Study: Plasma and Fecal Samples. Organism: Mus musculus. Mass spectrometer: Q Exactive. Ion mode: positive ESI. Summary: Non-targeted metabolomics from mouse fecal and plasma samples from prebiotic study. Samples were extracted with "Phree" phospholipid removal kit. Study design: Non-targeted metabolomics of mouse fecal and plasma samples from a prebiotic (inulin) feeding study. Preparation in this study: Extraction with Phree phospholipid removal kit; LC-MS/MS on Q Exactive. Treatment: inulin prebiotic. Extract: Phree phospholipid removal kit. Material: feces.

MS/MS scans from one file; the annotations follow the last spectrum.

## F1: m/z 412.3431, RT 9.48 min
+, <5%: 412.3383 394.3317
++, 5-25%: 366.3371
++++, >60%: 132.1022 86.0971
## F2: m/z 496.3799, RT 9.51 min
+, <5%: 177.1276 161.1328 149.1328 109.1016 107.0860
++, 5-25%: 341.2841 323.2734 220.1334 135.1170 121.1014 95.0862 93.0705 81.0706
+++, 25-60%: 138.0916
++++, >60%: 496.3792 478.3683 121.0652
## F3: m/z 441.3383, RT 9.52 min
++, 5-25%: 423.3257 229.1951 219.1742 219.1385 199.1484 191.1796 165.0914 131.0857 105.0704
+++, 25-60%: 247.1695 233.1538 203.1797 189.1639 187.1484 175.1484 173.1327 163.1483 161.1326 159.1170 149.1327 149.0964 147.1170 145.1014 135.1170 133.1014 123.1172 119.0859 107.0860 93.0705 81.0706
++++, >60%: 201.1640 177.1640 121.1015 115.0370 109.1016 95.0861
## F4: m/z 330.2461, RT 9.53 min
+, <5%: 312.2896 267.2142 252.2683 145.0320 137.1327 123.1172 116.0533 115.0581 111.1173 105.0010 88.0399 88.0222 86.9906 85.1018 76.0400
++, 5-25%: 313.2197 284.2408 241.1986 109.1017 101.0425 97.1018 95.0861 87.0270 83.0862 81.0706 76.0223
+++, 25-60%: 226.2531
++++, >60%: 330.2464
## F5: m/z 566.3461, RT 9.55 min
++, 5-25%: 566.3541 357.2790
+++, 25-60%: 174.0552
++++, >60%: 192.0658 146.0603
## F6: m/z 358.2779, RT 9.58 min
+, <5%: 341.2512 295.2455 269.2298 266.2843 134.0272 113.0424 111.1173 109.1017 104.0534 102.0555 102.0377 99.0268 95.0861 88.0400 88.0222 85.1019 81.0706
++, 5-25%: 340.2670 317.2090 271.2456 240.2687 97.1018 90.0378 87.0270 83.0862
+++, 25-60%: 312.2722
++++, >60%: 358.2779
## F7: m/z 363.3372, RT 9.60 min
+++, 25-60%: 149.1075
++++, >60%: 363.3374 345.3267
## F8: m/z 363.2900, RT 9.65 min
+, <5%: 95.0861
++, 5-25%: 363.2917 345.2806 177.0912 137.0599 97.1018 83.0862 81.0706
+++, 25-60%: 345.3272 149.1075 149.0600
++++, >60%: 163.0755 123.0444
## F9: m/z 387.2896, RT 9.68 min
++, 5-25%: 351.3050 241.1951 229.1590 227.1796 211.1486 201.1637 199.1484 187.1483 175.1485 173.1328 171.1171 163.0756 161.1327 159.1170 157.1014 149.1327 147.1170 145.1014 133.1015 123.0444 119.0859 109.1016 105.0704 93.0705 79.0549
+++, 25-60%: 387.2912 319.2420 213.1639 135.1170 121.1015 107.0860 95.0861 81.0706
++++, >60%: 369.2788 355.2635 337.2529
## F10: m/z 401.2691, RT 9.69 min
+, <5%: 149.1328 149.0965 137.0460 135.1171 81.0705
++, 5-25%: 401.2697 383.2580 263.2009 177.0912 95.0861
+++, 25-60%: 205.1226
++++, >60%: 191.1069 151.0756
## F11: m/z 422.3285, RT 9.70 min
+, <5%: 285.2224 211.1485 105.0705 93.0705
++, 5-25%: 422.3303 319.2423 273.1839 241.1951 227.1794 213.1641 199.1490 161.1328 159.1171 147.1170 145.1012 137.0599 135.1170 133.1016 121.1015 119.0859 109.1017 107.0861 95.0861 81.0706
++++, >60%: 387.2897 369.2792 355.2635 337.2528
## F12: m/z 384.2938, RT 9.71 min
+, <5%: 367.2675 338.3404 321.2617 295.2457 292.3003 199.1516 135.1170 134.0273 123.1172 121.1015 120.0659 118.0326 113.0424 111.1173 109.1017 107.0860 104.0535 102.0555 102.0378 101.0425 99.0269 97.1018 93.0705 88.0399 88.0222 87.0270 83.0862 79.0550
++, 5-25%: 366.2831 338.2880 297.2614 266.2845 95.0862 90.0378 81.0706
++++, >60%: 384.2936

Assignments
F1 (412.3431): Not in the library, but it fragments like 3-hydroxyhexadecanoyl leucine (CCCCCCCCCCCCCC(O)CC(=O)NC(CC(C)C)C(=O)O) offset by +26.0157 = +C2H2. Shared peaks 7, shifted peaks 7. Ion C24H46NO4+, neutral C24H45NO4. Suggests C2H2 more (two carbons and a double bond).
Fragment ions: 412.3383 C24H46NO4+ precursor; 394.3317 C24H44NO3+ loss of H2O; 366.3371 C23H44NO2+ loss of CH2O2; 132.1022 C6H14NO2+; 86.0971 C5H12N+
F2 (496.3799): Likely formula C32H49NO3 ([M+H]+, ion C32H50NO3+).
Fragment ions: 496.3792 C32H50NO3+ precursor; 478.3683 C32H48NO2+ loss of H2O; 341.2841 C24H37O+; 323.2734 C24H35+; 220.1334 C13H18NO2+; 177.1276 C12H17O+; 161.1328 C12H17+; 149.1328 C11H17+; 138.0916 C8H12NO+; 135.1170 C10H15+; 121.1014 C9H13+; 121.0652 C8H9O+; 109.1016 C8H13+; 107.0860 C8H11+; 95.0862 C7H11+; 93.0705 C7H9+; 81.0706 C6H9+
F3 (441.3383): Composition C29H45O3+; not identified further.
Fragment ions: 423.3257 C29H43O2+ loss of H2O; 247.1695 C16H23O2+; 233.1538 C15H21O2+; 229.1951 C17H25+; 219.1742 C15H23O+; 219.1385 C14H19O2+; 203.1797 C15H23+; 201.1640 C15H21+; 199.1484 C15H19+; 191.1796 C14H23+; 189.1639 C14H21+; 187.1484 C14H19+; 177.1640 C13H21+; 175.1484 C13H19+; 173.1327 C13H17+; 165.0914 C10H13O2+; 163.1483 C12H19+; 161.1326 C12H17+; 159.1170 C12H15+; 149.1327 C11H17+; 149.0964 C10H13O+; 147.1170 C11H15+; 145.1014 C11H13+; 135.1170 C10H15+; 133.1014 C10H13+; 131.0857 C10H11+; 123.1172 C9H15+; 121.1015 C9H13+; 119.0859 C9H11+; 109.1016 C8H13+; 107.0860 C8H11+; 105.0704 C8H9+; 95.0861 C7H11+; 93.0705 C7H9+; 81.0706 C6H9+
F4 (330.2461): Likely formula C18H35NO2S ([M+H]+, ion C18H36NO2S+).
Fragment ions: 330.2464 C18H36NO2S+ precursor; 313.2197 C18H33O2S+ loss of NH3; 284.2408 C17H34NS+ loss of CH2O2; 267.2142 C17H31S+ loss of CH5NO2; 252.2683 C17H34N+ loss of CH2O2S; 241.1986 C15H29S+ loss of C3H7NO2; 226.2531 C15H32N+; 145.0320 C6H9O2S+; 137.1327 C10H17+; 123.1172 C9H15+; 116.0533 C5H10NS+; 115.0581 C6H11S+; 111.1173 C8H15+; 109.1017 C8H13+; 105.0010 C3H5O2S+; 101.0425 C5H9S+; 97.1018 C7H13+; 95.0861 C7H11+; 88.0399 C3H6NO2+; 88.0222 C3H6NS+; 87.0270 C4H7S+; 86.9906 C3H3OS+; 85.1018 C6H13+; 83.0862 C6H11+; 81.0706 C6H9+; 76.0400 C2H6NO2+; 76.0223 C2H6NS+
Ranked candidates for C18H35NO2S [M+H]+: CCCCCCCCCCCCCCC1NC(C(=O)O)CS1 (in silico): 0.21; other: 0.79
F5 (566.3461): Likely formula C34H47NO6 ([M+H]+, ion C34H48NO6+).
Fragment ions: 566.3541 C34H48NO6+ precursor; 357.2790 C24H37O2+; 192.0658 C10H10NO3+; 174.0552 C10H8NO2+; 146.0603 C9H8NO+
Ranked candidates for C34H47NO6 [M+H]+: CC(CCC(=O)O)C1CCC2C3C(O)CC4CC(OC(=O)CC5C(=O)Nc6ccccc65)CCC4(C)C3CCC12C (in silico): 0.17; CC(CCC(=O)O)C1CCC2C3CC(O)C4CC(OC(=O)CC5C(=O)Nc6ccccc65)CCC4(C)C3CCC12C (in silico): 0.05; other: 0.78
F6 (358.2779): Ion formula probably C20H40NO2S+.
Fragment ions: 358.2779 C20H40NO2S+ precursor; 341.2512 C20H37O2S+ loss of NH3; 340.2670 C20H38NOS+ loss of H2O; 312.2722 C19H38NS+ loss of CH2O2; 295.2455 C19H35S+ loss of CH5NO2; 271.2456 C17H35S+ loss of C3H5NO2; 269.2298 C17H33S+ loss of C3H7NO2; 266.2843 C18H36N+ loss of C2H4O2S; 240.2687 C16H34N+; 134.0272 C4H8NO2S+; 113.0424 C6H9S+; 111.1173 C8H15+; 109.1017 C8H13+; 104.0534 C4H10NS+; 102.0555 C4H8NO2+; 102.0377 C4H8NS+; 99.0268 C5H7S+; 97.1018 C7H13+; 95.0861 C7H11+; 90.0378 C3H8NS+; 88.0400 C3H6NO2+; 88.0222 C3H6NS+; 87.0270 C4H7S+; 85.1019 C6H13+; 83.0862 C6H11+; 81.0706 C6H9+
F7 (363.3372): Likely formula C23H42N2O ([M+H]+, ion C23H43N2O+).
Fragment ions: 363.3374 C23H43N2O+ precursor; 345.3267 C23H41N2+ loss of H2O; 149.1075 C9H13N2+
F8 (363.2900): Composition C23H39O3+; not identified further.
Fragment ions: 363.2917 C23H39O3+ precursor; 345.2806 C23H37O2+ loss of H2O; 177.0912 C11H13O2+; 163.0755 C10H11O2+; 149.0600 C9H9O2+; 137.0599 C8H9O2+; 123.0444 C7H7O2+; 97.1018 C7H13+; 95.0861 C7H11+; 83.0862 C6H11+; 81.0706 C6H9+
F9 (387.2896): Composition C25H39O3+; not identified further.
Fragment ions: 387.2912 C25H39O3+ precursor; 369.2788 C25H37O2+ loss of H2O; 355.2635 C24H35O2+ loss of CH4O; 337.2529 C24H33O+ loss of CH6O2; 319.2420 C24H31+ loss of CH8O3; 241.1951 C18H25+; 229.1590 C16H21O+; 227.1796 C17H23+; 213.1639 C16H21+; 211.1486 C16H19+; 201.1637 C15H21+; 199.1484 C15H19+; 187.1483 C14H19+; 175.1485 C13H19+; 173.1328 C13H17+; 171.1171 C13H15+; 163.0756 C10H11O2+; 161.1327 C12H17+; 159.1170 C12H15+; 157.1014 C12H13+; 149.1327 C11H17+; 147.1170 C11H15+; 145.1014 C11H13+; 135.1170 C10H15+; 133.1015 C10H13+; 123.0444 C7H7O2+; 121.1015 C9H13+; 119.0859 C9H11+; 109.1016 C8H13+; 107.0860 C8H11+; 105.0704 C8H9+; 95.0861 C7H11+; 93.0705 C7H9+; 81.0706 C6H9+; 79.0549 C6H7+
F10 (401.2691): Composition C25H37O4+; not identified further. Likely class: Prenol lipids.
Fragment ions: 401.2697 C25H37O4+ precursor; 383.2580 C25H35O3+ loss of H2O; 263.2009 C17H27O2+; 205.1226 C13H17O2+; 191.1069 C12H15O2+; 177.0912 C11H13O2+; 151.0756 C9H11O2+; 149.1328 C11H17+; 149.0965 C10H13O+; 135.1171 C10H15+; 95.0861 C7H11+; 81.0705 C6H9+
F11 (422.3285): Likely formula C25H40O4 ([M+NH4]+, ion C25H44NO4+). Likely class: Steroids and steroid derivatives.
Fragment ions: 422.3303 C25H44NO4+ precursor; 387.2897 C25H39O3+ loss of H2O + NH3; 369.2792 C25H37O2+ loss of 2 H2O + NH3; 355.2635 C24H35O2+ loss of CH9NO2; 337.2528 C24H33O+ loss of CH11NO3; 319.2423 C24H31+; 227.1794 C17H23+; 213.1641 C16H21+; 211.1485 C16H19+; 199.1490 C15H19+; 161.1328 C12H17+; 159.1171 C12H15+; 147.1170 C11H15+; 145.1012 C11H13+; 137.0599 C8H9O2+; 135.1170 C10H15+; 133.1016 C10H13+; 121.1015 C9H13+; 119.0859 C9H11+; 109.1017 C8H13+; 107.0861 C8H11+; 105.0705 C8H9+; 95.0861 C7H11+; 93.0705 C7H9+; 81.0706 C6H9+
Ranked candidates for C25H40O4 [M+NH4]+: COC(=O)CCC(C)C1CCC2C3CCC4CC(=O)CCC4(C)C3CC(O)C12C: 0.23; COC(=O)CCC(C)C1CCC2C3CCC4CC(O)CCC4(C)C3C3OC3C12C: 0.07; COC(=O)CCC(C)C1CCC2C3CCC4CC(O)CCC4(C)C34OC4CC12C: 0.05; 7b-Hydroxy-3-oxo-5b-cholan-24-oate, COC(=O)CCC(C)C1CCC2C3C(O)CC4CC(=O)CCC4(C)C3CCC12C: 0.05; other: 0.60
F12 (384.2938): Ion formula probably C22H42NO2S+.
Fragment ions: 384.2936 C22H42NO2S+ precursor; 367.2675 C22H39O2S+ loss of NH3; 366.2831 C22H40NOS+ loss of H2O; 338.2880 C21H40NS+ loss of CH2O2; 321.2617 C21H37S+ loss of CH5NO2; 297.2614 C19H37S+ loss of C3H5NO2; 295.2457 C19H35S+ loss of C3H7NO2; 292.3003 C20H38N+ loss of C2H4O2S; 266.2845 C18H36N+; 199.1516 C12H23S+; 135.1170 C10H15+; 134.0273 C4H8NO2S+; 123.1172 C9H15+; 121.1015 C9H13+; 118.0326 C4H8NOS+; 113.0424 C6H9S+; 111.1173 C8H15+; 109.1017 C8H13+; 107.0860 C8H11+; 104.0535 C4H10NS+; 102.0555 C4H8NO2+; 102.0378 C4H8NS+; 101.0425 C5H9S+; 99.0269 C5H7S+; 97.1018 C7H13+; 95.0862 C7H11+; 93.0705 C7H9+; 90.0378 C3H8NS+; 88.0399 C3H6NO2+; 88.0222 C3H6NS+; 87.0270 C4H7S+; 83.0862 C6H11+; 81.0706 C6H9+; 79.0550 C6H7+
